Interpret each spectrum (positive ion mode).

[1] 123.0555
(123.0555,999) [C6H7N2O+ (precursor)]
(80.0498,128) [C5H6N+]
(96.0445,60) [C5H6NO+]
(81.0450,45) [C4H5N2+]
(105.0370,32)
(95.0605,19) [C5H7N2+]
(106.0288,10) [C6H4NO+]
(62.9904,7)
Interpretation: Ion formula C6H7N2O+; adduct and structure open. Likely class: Pyridines and derivatives. Confidence 1.00. Retention time: 0.3 min.

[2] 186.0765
(138.0552,999) [C7H8NO2+]
(142.0501,643) [C6H8NO3+]
(70.0655,585) [C4H8N+]
(144.0657,582) [C6H10NO3+]
(128.0708,545) [C6H10NO2+]
(100.0759,536) [C5H10NO+]
(126.0552,528) [C6H8NO2+]
(116.0708,432) [C5H10NO2+]
(140.1073,430)
(84.0446,402) [C4H6NO+]
(109.1014,280)
(140.0709,254) [C7H10NO2+]
(186.0764,253) [C8H12NO4+ (precursor)]
(98.0602,243) [C5H8NO+]
Interpretation: Ion formula C8H12NO4+; adduct and structure open. Confidence 0.98. Retention time: 0.4 min.

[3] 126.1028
(109.0762,999) [C6H9N2+]
(126.1028,366) [C6H12N3+ (precursor)]
(84.9599,272)
(110.0795,68)
(84.0810,61) [C5H10N+]
(108.0116,54)
(81.0450,49) [C4H5N2+]
(97.0762,41) [C5H9N2+]
(102.9704,30)
(68.0499,30)
(109.0286,20)
Interpretation: Ion C6H12N3+, likely [M+H]+ of C6H11N3; structure open. Confidence 0.97. Retention time: 0.3 min.

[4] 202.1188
(86.0966,999) [C5H12N+]
(70.0655,757) [C4H8N+]
(202.1188,570) [C8H16N3O3+ (precursor)]
(71.0608,421) [C3H7N2+]
(71.0495,258) [C4H7O+]
(158.1290,228) [C7H16N3O+]
(114.0552,156) [C5H8NO2+]
(88.0759,146) [C4H10NO+]
(144.1022,109) [C7H14NO2+]
(88.0871,108) [C3H10N3+]
(84.0446,107) [C4H6NO+]
(144.0657,93) [C6H10NO3+]
(134.0814,80) [C5H12NO3+]
(100.0758,77) [C5H10NO+]
Interpretation: Ion C8H16N3O3+, likely [M+H]+ of C8H15N3O3; structure open. Confidence 0.77. Retention time: 0.4 min.

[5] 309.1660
(84.0810,999) [C5H10N+]
(225.1237,979) [C11H17N2O3+]
(128.0708,885) [C6H10NO2+]
(130.0865,520) [C6H12NO2+]
(309.1660,453) [C12H25N2O7+ (precursor)]
(273.1448,396) [C12H21N2O5+]
(291.1553,324) [C12H23N2O6+]
(81.0337,177) [C5H5O+]
(110.0602,149) [C6H8NO+]
(121.0286,143)
(147.1129,140) [C6H15N2O2+]
(234.9633,139)
(226.1273,131)
(163.9780,122)
Interpretation: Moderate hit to fructosyl-lysine, NC(CCCCNCC(=O)C(O)C(O)C(O)CO)C(=O)O; C12H24N2O7 as [M+H]+. The formula is firmer than the structure. (Organic acids and derivatives > Carboxylic acids and derivatives). Retention time: 0.2 min.

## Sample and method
Source: Mus musculus
MS platform: Q Exactive
Method: C18 positive mode DDA Q Exactive
Material: feces
Title: Maternal Infant Mouse Antibiotics
